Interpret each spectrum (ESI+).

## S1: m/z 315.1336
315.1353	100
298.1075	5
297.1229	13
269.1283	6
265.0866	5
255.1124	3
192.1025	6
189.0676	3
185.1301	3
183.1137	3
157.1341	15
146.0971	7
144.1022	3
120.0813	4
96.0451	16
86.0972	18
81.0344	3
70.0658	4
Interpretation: Ion formula C17H19N2O4+; adduct and structure open. (p = 0.94). tR 470 s.
Peaks: 70.0658: C4H8N+; 81.0344: C5H5O+; 86.0972: C5H12N+; 96.0451: C5H6NO+; 120.0813: C8H10N+; 144.1022: C7H14NO2+; 146.0971: C10H12N+; 183.1137: C9H15N2O2+; 189.0676: C10H9N2O2+; 192.1025: C11H14NO2+; 315.1353: precursor

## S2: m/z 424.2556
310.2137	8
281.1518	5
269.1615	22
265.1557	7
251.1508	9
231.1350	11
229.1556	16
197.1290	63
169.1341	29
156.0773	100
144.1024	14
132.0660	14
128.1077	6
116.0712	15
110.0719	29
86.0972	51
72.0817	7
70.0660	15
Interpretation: Ion C20H34N5O5+, likely [M+H]+ of C20H33N5O5; structure open. Likely class: Polypeptides. (p = 0.97). tR 470 s.
Peaks: 70.0660: C4H8N+; 72.0817: C4H10N+; 86.0972: C5H12N+; 110.0719: C5H8N3+; 116.0712: C5H10NO2+; 128.1077: C7H14NO+; 132.0660: C5H10NO3+; 144.1024: C7H14NO2+; 156.0773: C6H10N3O2+; 169.1341: C9H17N2O+; 197.1290: C10H17N2O2+; 229.1556: C11H21N2O3+; 231.1350: C10H19N2O4+; 251.1508: C12H19N4O2+; 265.1557: C14H21N2O3+; 269.1615: C12H21N4O3+; 281.1518: C14H21N2O4+; 310.2137: C16H28N3O3+

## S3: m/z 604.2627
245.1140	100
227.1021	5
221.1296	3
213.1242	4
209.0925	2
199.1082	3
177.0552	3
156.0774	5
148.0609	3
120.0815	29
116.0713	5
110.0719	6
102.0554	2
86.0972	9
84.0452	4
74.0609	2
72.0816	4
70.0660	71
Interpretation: Ion formula C28H38N5O10+; adduct and structure open. (p = 0.99). tR 471 s.
Peaks: 70.0660: C4H8N+; 72.0816: C4H10N+; 86.0972: C5H12N+; 110.0719: C5H8N3+; 116.0713: C5H10NO2+; 120.0815: C8H10N+; 156.0774: C6H10N3O2+; 213.1242: C10H17N2O3+; 245.1140: C10H17N2O5+

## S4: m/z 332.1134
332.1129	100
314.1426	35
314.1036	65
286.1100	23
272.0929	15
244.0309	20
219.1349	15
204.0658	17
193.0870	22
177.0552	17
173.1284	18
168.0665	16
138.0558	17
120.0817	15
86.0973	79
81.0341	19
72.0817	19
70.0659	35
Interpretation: Ion formula C17H18NO6+; adduct and structure open. (p = 0.95). tR 471 s.
Peaks: 70.0659: C4H8N+; 72.0817: C4H10N+; 81.0341: C5H5O+; 86.0973: C5H12N+; 120.0817: C8H10N+; 138.0558: C7H8NO2+; 168.0665: C8H10NO3+; 177.0552: C10H9O3+; 193.0870: C11H13O3+; 204.0658: C11H10NO3+; 272.0929: C15H14NO4+ (C2H4O2 lost); 314.1036: C17H16NO5+ (H2O lost); 332.1129: precursor

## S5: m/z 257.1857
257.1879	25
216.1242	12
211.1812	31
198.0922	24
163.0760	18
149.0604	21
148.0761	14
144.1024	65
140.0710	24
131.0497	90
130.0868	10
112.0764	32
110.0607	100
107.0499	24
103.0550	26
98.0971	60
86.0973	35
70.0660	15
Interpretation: Ion C13H25N2O3+, likely [M+H]+ of C13H24N2O3; structure open. Likely class: Carboxylic acids and derivatives. (p = 0.95). tR 471 s.
Peaks: 70.0660: C4H8N+; 86.0973: C5H12N+; 98.0971: C6H12N+; 103.0550: C8H7+; 107.0499: C7H7O+; 110.0607: C6H8NO+; 112.0764: C6H10NO+; 130.0868: C6H12NO2+; 131.0497: C9H7O+; 140.0710: C7H10NO2+; 144.1024: C7H14NO2+; 211.1812: C12H23N2O+ (CH2O2 lost); 257.1879: precursor

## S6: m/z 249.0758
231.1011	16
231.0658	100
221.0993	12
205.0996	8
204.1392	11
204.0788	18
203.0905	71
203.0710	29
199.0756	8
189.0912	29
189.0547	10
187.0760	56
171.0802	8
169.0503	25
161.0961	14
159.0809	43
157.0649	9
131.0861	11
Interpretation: Ion formula C13H13O5+; adduct and structure open. (p = 0.99). tR 472 s.
Peaks: 131.0861: C10H11+; 157.0649: C11H9O+ (C2H4O4 lost); 159.0809: C11H11O+ (C2H2O4 lost); 161.0961: C11H13O+ (C2O4 lost); 169.0503: C8H9O4+ (C5H4O lost); 187.0760: C12H11O2+ (CH2O3 lost); 189.0547: C11H9O3+ (C2H4O2 lost); 203.0710: C12H11O3+ (CH2O2 lost); 204.0788: C12H12O3+•; 231.0658: C13H11O4+ (H2O lost)

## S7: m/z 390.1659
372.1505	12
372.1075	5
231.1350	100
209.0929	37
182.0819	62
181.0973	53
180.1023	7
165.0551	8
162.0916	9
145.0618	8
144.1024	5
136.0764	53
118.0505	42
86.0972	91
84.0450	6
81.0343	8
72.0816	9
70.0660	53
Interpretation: Best ion formula, uncertain: C19H24N3O6+. (p = 0.53). tR 472 s.
Peaks: 70.0660: C4H8N+; 72.0816: C4H10N+; 81.0343: C5H5O+; 84.0450: C4H6NO+; 86.0972: C5H12N+; 118.0505: C4H8NO3+; 136.0764: C8H10NO+; 144.1024: C7H14NO2+; 145.0618: C5H9N2O3+; 162.0916: C10H12NO+; 165.0551: C9H9O3+; 180.1023: C10H14NO2+; 181.0973: C9H13N2O2+; 182.0819: C9H12NO3+; 209.0929: C10H13N2O3+; 231.1350: C10H19N2O4+

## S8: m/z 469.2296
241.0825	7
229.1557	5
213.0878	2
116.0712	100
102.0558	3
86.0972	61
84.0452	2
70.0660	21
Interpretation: Ion formula C21H33N4O8+; adduct and structure open. Likely class: Polypeptides. (p = 0.99). tR 473 s.
Peaks: 70.0660: C4H8N+; 86.0972: C5H12N+; 116.0712: C5H10NO2+; 229.1557: C11H21N2O3+; 241.0825: C10H13N2O5+

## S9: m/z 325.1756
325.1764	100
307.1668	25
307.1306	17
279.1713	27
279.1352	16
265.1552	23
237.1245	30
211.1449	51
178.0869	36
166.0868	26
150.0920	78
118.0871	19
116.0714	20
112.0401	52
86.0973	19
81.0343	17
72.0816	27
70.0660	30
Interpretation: Ion formula C16H25N2O5+; adduct and structure open. (p = 0.97). tR 473 s.
Peaks: 70.0660: C4H8N+; 72.0816: C4H10N+; 81.0343: C5H5O+; 86.0973: C5H12N+; 112.0401: C5H6NO2+; 116.0714: C5H10NO2+; 118.0871: C5H12NO2+; 150.0920: C9H12NO+; 166.0868: C9H12NO2+; 178.0869: C10H12NO2+; 211.1449: C11H19N2O2+; 237.1245: C12H17N2O3+ (C4H8O2 lost); 265.1552: C14H21N2O3+ (C2H4O2 lost); 279.1352: C14H19N2O4+ (C2H6O lost); 279.1713: C15H23N2O3+ (CH2O2 lost); 307.1668: C16H23N2O4+ (H2O lost); 325.1764: precursor

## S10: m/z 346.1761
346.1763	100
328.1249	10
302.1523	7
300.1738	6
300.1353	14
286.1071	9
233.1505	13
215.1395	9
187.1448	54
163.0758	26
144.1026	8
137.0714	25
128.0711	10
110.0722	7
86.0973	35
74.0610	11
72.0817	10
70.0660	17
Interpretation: Best ion formula, uncertain: C18H24N3O4+. (p = 0.72). tR 473 s.
Peaks: 70.0660: C4H8N+; 72.0817: C4H10N+; 74.0610: C3H8NO+; 86.0973: C5H12N+; 110.0722: C5H8N3+; 128.0711: C6H10NO2+; 137.0714: C7H9N2O+; 144.1026: C7H14NO2+; 163.0758: C10H11O2+; 187.1448: C9H19N2O2+; 215.1395: C10H19N2O3+; 300.1353: C16H18N3O3+ (C2H6O lost); 302.1523: C16H20N3O3+ (C2H4O lost); 346.1763: precursor

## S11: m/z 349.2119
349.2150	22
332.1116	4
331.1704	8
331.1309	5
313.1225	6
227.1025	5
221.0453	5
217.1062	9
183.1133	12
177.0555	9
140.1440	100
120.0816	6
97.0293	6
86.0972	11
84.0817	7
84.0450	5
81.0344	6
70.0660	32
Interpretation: Ion C19H29N2O4+, likely [M+H]+ of C19H28N2O4; structure open. Likely class: Carboxylic acids and derivatives. (p = 0.94). tR 474 s.
Peaks: 70.0660: C4H8N+; 81.0344: C5H5O+; 84.0450: C4H6NO+; 84.0817: C5H10N+; 86.0972: C5H12N+; 97.0293: C5H5O2+; 120.0816: C8H10N+; 140.1440: C9H18N+; 177.0555: C10H9O3+; 183.1133: C9H15N2O2+; 349.2150: precursor

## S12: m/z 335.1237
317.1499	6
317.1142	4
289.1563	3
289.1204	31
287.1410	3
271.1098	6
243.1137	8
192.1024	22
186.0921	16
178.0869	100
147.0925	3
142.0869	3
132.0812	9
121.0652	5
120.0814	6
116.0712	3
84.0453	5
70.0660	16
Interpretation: Ion C16H19N2O6+, likely [M+H]+ of C16H18N2O6; structure open. (p = 0.86). tR 474 s.
Peaks: 70.0660: C4H8N+; 84.0453: C4H6NO+; 120.0814: C8H10N+; 121.0652: C8H9O+; 132.0812: C9H10N+; 178.0869: C10H12NO2+; 186.0921: C12H12NO+; 192.1024: C11H14NO2+; 243.1137: C14H15N2O2+ (C2H4O4 lost); 271.1098: C15H15N2O3+ (CH2O2 + H2O lost); 289.1204: C15H17N2O4+ (CH2O2 lost)

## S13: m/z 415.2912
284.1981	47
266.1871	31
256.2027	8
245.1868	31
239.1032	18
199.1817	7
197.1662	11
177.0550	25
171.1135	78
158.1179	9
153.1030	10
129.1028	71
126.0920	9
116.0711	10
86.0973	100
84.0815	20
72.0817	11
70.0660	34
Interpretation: Ion C20H39N4O5+, likely [M+H]+ of C20H38N4O5; structure open. (p = 1.00). tR 474 s.
Peaks: 70.0660: C4H8N+; 72.0817: C4H10N+; 84.0815: C5H10N+; 86.0973: C5H12N+; 116.0711: C5H10NO2+; 126.0920: C7H12NO+; 129.1028: C6H13N2O+; 153.1030: C8H13N2O+; 158.1179: C8H16NO2+; 171.1135: C8H15N2O2+; 177.0550: C10H9O3+; 197.1662: C11H21N2O+; 199.1817: C11H23N2O+; 245.1868: C12H25N2O3+; 256.2027: C13H26N3O2+; 266.1871: C14H24N3O2+; 284.1981: C14H26N3O3+

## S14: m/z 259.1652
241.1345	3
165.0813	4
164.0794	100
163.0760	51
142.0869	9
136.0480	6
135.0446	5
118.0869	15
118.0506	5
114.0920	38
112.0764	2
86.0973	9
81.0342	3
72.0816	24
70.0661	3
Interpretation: Ion C12H23N2O4+, likely [M+H]+ of C12H22N2O4; structure open. (p = 0.99). tR 475 s.
Peaks: 72.0816: C4H10N+; 86.0973: C5H12N+; 114.0920: C6H12NO+; 118.0506: C4H8NO3+; 118.0869: C5H12NO2+; 135.0446: C8H7O2+; 142.0869: C7H12NO2+; 163.0760: C10H11O2+ (C2H12N2O2 lost)

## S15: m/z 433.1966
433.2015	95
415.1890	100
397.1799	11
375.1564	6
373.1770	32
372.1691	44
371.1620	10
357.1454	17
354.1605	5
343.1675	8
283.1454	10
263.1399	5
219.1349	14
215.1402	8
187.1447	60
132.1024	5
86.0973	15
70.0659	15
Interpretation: Unknown. tR 475 s.

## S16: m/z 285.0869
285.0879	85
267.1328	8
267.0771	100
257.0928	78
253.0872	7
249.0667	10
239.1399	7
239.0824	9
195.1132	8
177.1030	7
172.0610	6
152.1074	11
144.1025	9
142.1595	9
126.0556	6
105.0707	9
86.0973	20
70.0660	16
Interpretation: Best ion formula, uncertain: C15H13N2O4+. (p = 0.84). tR 475 s.
Peaks: 105.0707: C8H9+; 126.0556: C6H8NO2+; 239.0824: C14H11N2O2+ (CH2O2 lost); 249.0667: C15H9N2O2+ (2 H2O lost); 257.0928: C14H13N2O3+ (CO lost); 267.0771: C15H11N2O3+ (H2O lost); 285.0879: precursor

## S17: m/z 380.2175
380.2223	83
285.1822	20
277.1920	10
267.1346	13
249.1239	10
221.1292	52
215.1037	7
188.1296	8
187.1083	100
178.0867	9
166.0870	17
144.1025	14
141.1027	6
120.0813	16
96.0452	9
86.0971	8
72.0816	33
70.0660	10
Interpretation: Unassigned. tR 475 s.

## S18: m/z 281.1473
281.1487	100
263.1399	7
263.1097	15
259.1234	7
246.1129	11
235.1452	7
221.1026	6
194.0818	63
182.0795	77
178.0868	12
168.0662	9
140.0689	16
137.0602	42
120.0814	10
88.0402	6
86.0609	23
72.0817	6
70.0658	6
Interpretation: Ion C12H22N2NaO4+, likely [M+Na]+ of C12H22N2O4; structure open. Likely class: Carboxylic acids and derivatives. Another ion of the same compound would help confirm this. (p = 0.92). tR 476 s.
Peaks: 70.0658: C4H8N+; 72.0817: C4H10N+; 86.0609: C4H8NO+; 88.0402: C3H6NO2+; 120.0814: C8H10N+; 137.0602: C8H9O2+; 140.0689: C5H11NNaO2+; 168.0662: C8H10NO3+; 178.0868: C10H12NO2+; 182.0795: C7H13NNaO3+ (C5H9NO lost); 194.0818: C10H12NO3+ (C2H10NNaO lost); 281.1487: precursor

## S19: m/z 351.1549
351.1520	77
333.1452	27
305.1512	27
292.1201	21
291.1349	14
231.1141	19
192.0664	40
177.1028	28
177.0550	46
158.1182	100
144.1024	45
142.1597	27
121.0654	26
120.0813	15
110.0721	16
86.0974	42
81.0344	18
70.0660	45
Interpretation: No confident match or formula. tR 476 s.

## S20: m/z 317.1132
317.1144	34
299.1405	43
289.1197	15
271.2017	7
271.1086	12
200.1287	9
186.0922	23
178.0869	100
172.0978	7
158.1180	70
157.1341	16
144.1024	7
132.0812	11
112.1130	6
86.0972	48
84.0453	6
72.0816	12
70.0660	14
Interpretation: Best ion formula, uncertain: C16H17N2O5+. (p = 0.59). tR 476 s.
Peaks: 70.0660: C4H8N+; 72.0816: C4H10N+; 84.0453: C4H6NO+; 132.0812: C9H10N+; 178.0869: C10H12NO2+; 186.0922: C12H12NO+; 271.1086: C15H15N2O3+ (CH2O2 lost); 289.1197: C15H17N2O4+ (CO lost); 317.1144: precursor

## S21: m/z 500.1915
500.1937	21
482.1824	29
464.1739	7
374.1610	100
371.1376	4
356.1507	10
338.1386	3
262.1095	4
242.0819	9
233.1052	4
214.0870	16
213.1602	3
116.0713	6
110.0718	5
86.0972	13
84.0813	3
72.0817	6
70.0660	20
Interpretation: Best ion formula, uncertain: C26H30NO9+. (p = 0.56). tR 476 s.
Peaks: 70.0660: C4H8N+; 72.0817: C4H10N+; 86.0972: C5H12N+; 116.0713: C5H10NO2+; 214.0870: C13H12NO2+; 242.0819: C14H12NO3+; 262.1095: C14H16NO4+; 356.1507: C20H22NO5+; 374.1610: C20H24NO6+; 464.1739: C26H26NO7+ (2 H2O lost); 482.1824: C26H28NO8+ (H2O lost); 500.1937: precursor

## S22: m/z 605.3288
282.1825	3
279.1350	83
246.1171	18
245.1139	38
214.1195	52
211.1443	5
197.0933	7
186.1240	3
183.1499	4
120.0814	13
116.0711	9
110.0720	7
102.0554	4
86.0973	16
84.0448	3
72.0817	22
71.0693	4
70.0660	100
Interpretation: Ion C29H45N6O8+, likely [M+H]+ of C29H44N6O8; structure open. Likely class: Polypeptides. (p = 0.98). tR 476 s.
Peaks: 70.0660: C4H8N+; 72.0817: C4H10N+; 86.0973: C5H12N+; 110.0720: C5H8N3+; 116.0711: C5H10NO2+; 120.0814: C8H10N+; 183.1499: C10H19N2O+; 197.0933: C9H13N2O3+; 211.1443: C11H19N2O2+; 214.1195: C9H16N3O3+; 245.1139: C10H17N2O5+; 279.1350: C14H19N2O4+

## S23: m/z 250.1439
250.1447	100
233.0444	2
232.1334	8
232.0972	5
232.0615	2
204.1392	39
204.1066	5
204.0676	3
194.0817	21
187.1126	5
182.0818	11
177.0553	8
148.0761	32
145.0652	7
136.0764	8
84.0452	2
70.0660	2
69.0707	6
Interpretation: Ion formula C14H20NO3+; adduct and structure open. (p = 1.00). tR 477 s.
Peaks: 69.0707: C5H9+; 70.0660: C4H8N+; 84.0452: C4H6NO+; 136.0764: C8H10NO+; 145.0652: C10H9O+; 148.0761: C9H10NO+; 177.0553: C10H9O3+ (C4H11N lost); 182.0818: C9H12NO3+ (C5H8 lost); 187.1126: C13H15O+ (CH5NO2 lost); 194.0817: C10H12NO3+ (C4H8 lost); 204.1392: C13H18NO+ (CH2O2 lost); 232.1334: C14H18NO2+ (H2O lost); 250.1447: precursor

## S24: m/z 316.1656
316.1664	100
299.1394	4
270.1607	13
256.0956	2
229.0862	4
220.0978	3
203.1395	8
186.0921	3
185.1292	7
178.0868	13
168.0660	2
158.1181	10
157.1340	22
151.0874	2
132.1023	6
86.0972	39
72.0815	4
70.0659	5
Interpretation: Ion C17H22N3O3+, likely [M+H]+ of C17H21N3O3; structure open. Likely class: Carboxylic acids and derivatives. (p = 0.96). tR 477 s.
Peaks: 70.0659: C4H8N+; 72.0815: C4H10N+; 86.0972: C5H12N+; 132.1023: C6H14NO2+; 151.0874: C8H11N2O+; 157.1340: C8H17N2O+; 158.1181: C8H16NO2+; 168.0660: C8H10NO3+; 178.0868: C10H12NO2+; 185.1292: C9H17N2O2+; 186.0921: C12H12NO+; 220.0978: C12H14NO3+ (C5H8N2 lost); 229.0862: C14H13O3+ (C3H9N3 lost); 270.1607: C16H20N3O+ (CH2O2 lost); 299.1394: C17H19N2O3+ (NH3 lost); 316.1664: precursor

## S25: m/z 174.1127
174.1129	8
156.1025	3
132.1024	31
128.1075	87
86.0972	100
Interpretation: Ion formula C8H16NO3+; adduct and structure open. Likely class: Carboxylic acids and derivatives. (p = 1.00). tR 478 s.
Peaks: 86.0972: C5H12N+ (C3H4O3 lost); 128.1075: C7H14NO+ (CH2O2 lost); 132.1024: C6H14NO2+ (C2H2O lost); 174.1129: precursor

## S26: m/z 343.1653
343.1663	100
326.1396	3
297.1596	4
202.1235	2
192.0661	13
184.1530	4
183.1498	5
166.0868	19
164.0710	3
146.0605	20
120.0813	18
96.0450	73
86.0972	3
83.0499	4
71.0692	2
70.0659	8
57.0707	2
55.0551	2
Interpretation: Ion C19H23N2O4+, likely [M+H]+ of C19H22N2O4; structure open. Likely class: Carboxylic acids and derivatives. (p = 0.85). tR 478 s.
Peaks: 70.0659: C4H8N+; 83.0499: C5H7O+; 86.0972: C5H12N+; 96.0450: C5H6NO+; 120.0813: C8H10N+; 146.0605: C9H8NO+; 164.0710: C9H10NO2+; 166.0868: C9H12NO2+; 192.0661: C10H10NO3+; 343.1663: precursor

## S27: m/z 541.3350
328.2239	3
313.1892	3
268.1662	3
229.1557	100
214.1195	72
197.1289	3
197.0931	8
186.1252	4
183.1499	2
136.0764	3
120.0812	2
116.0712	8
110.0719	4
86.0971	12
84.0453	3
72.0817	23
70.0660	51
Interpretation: Ion C25H45N6O7+, likely [M+H]+ of C25H44N6O7; structure open. (p = 0.97). tR 479 s.
Peaks: 70.0660: C4H8N+; 72.0817: C4H10N+; 86.0971: C5H12N+; 110.0719: C5H8N3+; 116.0712: C5H10NO2+; 186.1252: C8H16N3O2+; 197.0931: C9H13N2O3+; 214.1195: C9H16N3O3+; 229.1557: C11H21N2O3+

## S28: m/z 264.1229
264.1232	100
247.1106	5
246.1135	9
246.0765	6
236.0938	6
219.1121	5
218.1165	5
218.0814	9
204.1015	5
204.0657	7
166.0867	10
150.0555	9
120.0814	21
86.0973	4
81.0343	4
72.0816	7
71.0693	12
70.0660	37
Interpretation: Ion formula C14H18NO4+; adduct and structure open. (p = 0.98). tR 479 s.
Peaks: 70.0660: C4H8N+; 72.0816: C4H10N+; 81.0343: C5H5O+; 86.0973: C5H12N+; 120.0814: C8H10N+; 150.0555: C8H8NO2+; 166.0867: C9H12NO2+ (C5H6O2 lost); 204.0657: C11H10NO3+ (C3H8O lost); 218.0814: C12H12NO3+ (C2H6O lost); 236.0938: C12H14NO4+ (C2H4 lost); 246.1135: C14H16NO3+ (H2O lost); 264.1232: precursor

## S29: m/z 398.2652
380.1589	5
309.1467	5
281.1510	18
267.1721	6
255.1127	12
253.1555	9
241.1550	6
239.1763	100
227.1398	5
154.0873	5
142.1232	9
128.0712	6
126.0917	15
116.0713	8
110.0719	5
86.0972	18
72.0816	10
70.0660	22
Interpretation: Ion C20H36N3O5+, likely [M+H]+ of C20H35N3O5; structure open. (p = 0.97). tR 480 s.
Peaks: 70.0660: C4H8N+; 72.0816: C4H10N+; 86.0972: C5H12N+; 110.0719: C5H8N3+; 116.0713: C5H10NO2+; 126.0917: C7H12NO+; 128.0712: C6H10NO2+; 142.1232: C8H16NO+; 154.0873: C8H12NO2+; 227.1398: C11H19N2O3+; 239.1763: C13H23N2O2+; 241.1550: C12H21N2O3+; 253.1555: C13H21N2O3+; 267.1721: C14H23N2O3+; 281.1510: C14H21N2O4+

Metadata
Source given for the study: cereal vinegar sediment (food)
MS platform: Q Exactive HF-X
Preparation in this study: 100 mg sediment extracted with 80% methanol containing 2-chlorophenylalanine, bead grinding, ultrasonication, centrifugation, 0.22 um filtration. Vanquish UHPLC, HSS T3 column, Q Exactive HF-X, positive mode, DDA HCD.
Material: cereal vinegar sediment
Extract: 80% methanol
Method: positive mode, HSS T3, Q Exactive HF-X
Title: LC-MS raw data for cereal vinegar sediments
